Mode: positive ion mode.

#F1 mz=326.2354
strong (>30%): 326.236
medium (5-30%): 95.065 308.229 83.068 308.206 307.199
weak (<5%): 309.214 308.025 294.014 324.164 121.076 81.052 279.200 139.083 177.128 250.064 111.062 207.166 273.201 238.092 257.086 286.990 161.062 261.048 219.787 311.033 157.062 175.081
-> Unassigned. It comes off at 410 s.

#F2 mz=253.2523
strong (>30%): 253.253 [precursor] 141.127 [C9H17O+]
medium (5-30%): 81.068 123.117 [C9H15+] 235.243 111.114 109.101 [C8H13+] 169.158 [C11H21O+ (C6H12 lost)] 95.084 83.084 142.130
weak (<5%): 85.064 [C5H9O+] 151.146 137.132 [C10H17+] 97.097 125.129 99.079 [C6H11O+] 171.175 124.119 112.120 165.164 236.251 181.204 139.145
-> The ion is C17H33O+. May be an in-source fragment. It comes off at 392 s.

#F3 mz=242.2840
strong (>30%): 242.284 [precursor]
medium (5-30%): 142.158 [C9H20N+] 186.221 [C12H28N+ (C4H8 lost)]
weak (<5%): 184.207 187.223 143.162 130.159 [C8H20N+] 209.167 175.053 166.090 84.079 134.861 85.063 212.179 205.155 232.114 240.236 95.085 184.182 128.139 227.010 187.187 81.067 101.059 214.017 100.105 147.119 187.140
-> The ion is C16H36N+. It comes off at 245 s.

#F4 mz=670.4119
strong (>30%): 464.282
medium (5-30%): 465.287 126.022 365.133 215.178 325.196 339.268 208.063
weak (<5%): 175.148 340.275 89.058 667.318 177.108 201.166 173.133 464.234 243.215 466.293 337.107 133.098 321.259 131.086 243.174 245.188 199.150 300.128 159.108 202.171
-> Unassigned. It comes off at 425 s.

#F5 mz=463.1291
strong (>30%): 225.042 223.062 299.063 297.086
medium (5-30%): 226.044 224.065 371.099 300.063 [C17H12F2NS+] 165.093 [C7H17O2S+] 167.053 [C6H12FO2S+] 283.177 283.033 207.031 177.113 301.057 [C16H8F3N2O+] 355.069 443.361 89.058 227.037 119.088 [C6H15S+] 208.038 268.000 298.083 [C18H11F3N+] 281.046 335.300 461.320 137.067 248.986
-> The ion is C23H22F3N2O3S+. It comes off at 414 s.

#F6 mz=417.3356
strong (>30%): 399.325 [C27H43O2+ (H2O lost)] 417.337 [precursor]
medium (5-30%): 400.327 381.314 [C27H41O+ (2 H2O lost)] 415.318 213.163 [C16H21+] 109.100 [C8H13+] 253.198 145.100 [C11H13+] 147.115 255.212 271.204 [C19H27O+] 397.310 382.320 173.135 159.115 163.148 [C12H19+] 199.150 119.085 [C9H11+] 185.130 93.071 256.214 398.310 187.146 [C14H19+] 201.165 107.084 [C8H11+] 121.100 [C9H13+] 161.133
-> The ion is C27H45O3+. Class: Steroids and steroid derivatives. It comes off at 276 s.

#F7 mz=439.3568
strong (>30%): 439.356 [precursor] 383.330 [C27H43O+ (C3H4O lost)]
medium (5-30%): 421.347 401.340 [C27H45O2+ (C3H2 lost)] 123.116 [C9H15+] 147.115 [C11H15+] 203.179 217.195 [C16H25+] 384.335 213.162 [C16H21+] 119.082 191.179 [C14H23+] 402.344 159.115 [C12H15+] 109.100 [C8H13+] 422.350 161.131 95.084 [C7H11+] 173.133 149.130 437.341 133.102 253.196 163.150 199.147 [C15H19+] 215.177 [C16H23+] 121.101 [C9H13+] 135.115 [C10H15+]
-> The ion is C30H47O2+. It comes off at 331 s.

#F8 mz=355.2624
strong (>30%): 355.263 [precursor]
medium (5-30%): 309.257 [C23H33+ (CH2O2 lost)] 337.250 [C24H33O+ (H2O lost)] 161.132 [C12H17+] 259.166 147.118 121.098 133.100 [C10H13+] 199.147 [C15H19+] 201.161 163.147 [C12H19+] 187.146 [C14H19+]
weak (<5%): 149.132 [C11H17+] 173.131 [C13H17+] 215.176 159.119 171.116 [C13H15+] 213.165 107.085 [C8H11+] 175.148 [C13H19+] 233.161 245.154 119.085 [C9H11+] 95.085 [C7H11+] 169.100 [C13H13+] 109.101 [C8H13+] 273.189 185.131 [C14H17+]
-> The ion is C24H35O2+. May be an in-source fragment. It comes off at 284 s.

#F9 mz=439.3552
strong (>30%): 163.075 [C10H11O2+] 201.163 [C15H21+] 313.253 439.354 [precursor] 421.347
medium (5-30%): 327.272 277.216 409.345 [C29H45O+ (CH2O lost)] 219.171 314.257 109.099 189.164 295.240 [C22H31+] 309.257 107.085 [C8H11+] 177.124 105.070 [C8H9+] 135.115 [C10H15+] 159.117 [C12H15+] 95.084 145.100 [C11H13+] 164.083 [C10H12O2+•] 101.069 161.129 175.152 203.176 147.117 121.101 [C9H13+]
-> The ion is C30H47O2+. It comes off at 360 s.
Possible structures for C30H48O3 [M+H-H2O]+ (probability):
0.14 Trametenolic acid, CC(C)=CCCC(C(=O)O)C1CCC2(C)C3=C(CCC12C)C1(C)CCC(O)C(C)(C)C1CC3
0.86 none of these

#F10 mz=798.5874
strong (>30%): 413.266 [C26H37O4+] 391.284 [C27H37NO+•] 373.273 [C27H35N+•] 355.263 408.312 309.258
medium (5-30%): 392.288 374.278 414.269 409.313 605.396 337.252 [C24H33O+] 356.267 605.901 310.261
weak (<5%): 411.253 393.290 401.255 327.269 606.405 319.241 410.260 145.099 431.276 338.256
-> The ion is C48H80NO8+. This ion alone may not settle the call. It comes off at 297 s.

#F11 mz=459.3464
strong (>30%): 459.345 [precursor]
medium (5-30%): 191.141 [C13H19O+] 201.127 [C14H17O+] 423.327 457.330 119.087 147.115 189.127 [C13H17O+] 192.145 121.101 [C9H13+] 441.366 441.333 [C29H45O3+ (H2O lost)] 203.144 125.095 [C8H13O+] 189.164 187.112 [C13H15O+]
weak (<5%): 145.100 [C11H13+] 175.111 [C12H15O+] 233.192 173.136 123.117 [C9H15+] 109.099 187.147 [C14H19+] 203.181 149.132 [C11H17+] 215.150 163.109 165.093
-> Ion C29H47O4+, likely [M+H]+ of C29H46O4; structure open. It comes off at 304 s.

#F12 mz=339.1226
strong (>30%): 147.043 [C9H7O2+ coumaroyl acylium] 177.054 [C10H9O3+ feruloyl acylium] 255.101 339.122 [precursor] 337.104
medium (5-30%): 145.027 [C9H5O2+] 223.074 [C15H11O2+] 256.105 119.048 [C8H7O+] 321.256 189.054 [C11H9O3+] 148.046 137.058 [C8H9O2+] 178.053 195.079 [C14H11O+] 219.059 151.076 131.050 146.032 149.060 [C9H9O2+] 337.233 161.062
weak (<5%): 337.057 117.033 [C8H5O+] 245.077 229.087 151.040 322.256
-> C20H18O5, seen as [M+H]+; assigned to Demethoxycurcumin, COc1cc(C=CC(=O)CC(=O)C=Cc2ccc(O)cc2)ccc1O. It comes off at 290 s.
Possible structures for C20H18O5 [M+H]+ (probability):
0.94 Demethoxycurcumin, COc1cc(C=CC(=O)CC(=O)C=Cc2ccc(O)cc2)ccc1O
0.06 none of these

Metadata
Organism: Homo sapiens
MS platform: maXis
Study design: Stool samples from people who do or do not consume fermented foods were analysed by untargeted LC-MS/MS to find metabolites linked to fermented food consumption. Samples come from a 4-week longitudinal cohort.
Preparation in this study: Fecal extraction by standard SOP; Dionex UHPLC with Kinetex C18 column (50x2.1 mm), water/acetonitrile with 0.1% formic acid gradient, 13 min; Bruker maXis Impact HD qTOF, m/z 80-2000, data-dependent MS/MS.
Material: feces
Data set: Danone fermentation study
Keywords: fecal, fermentation, fermented foods
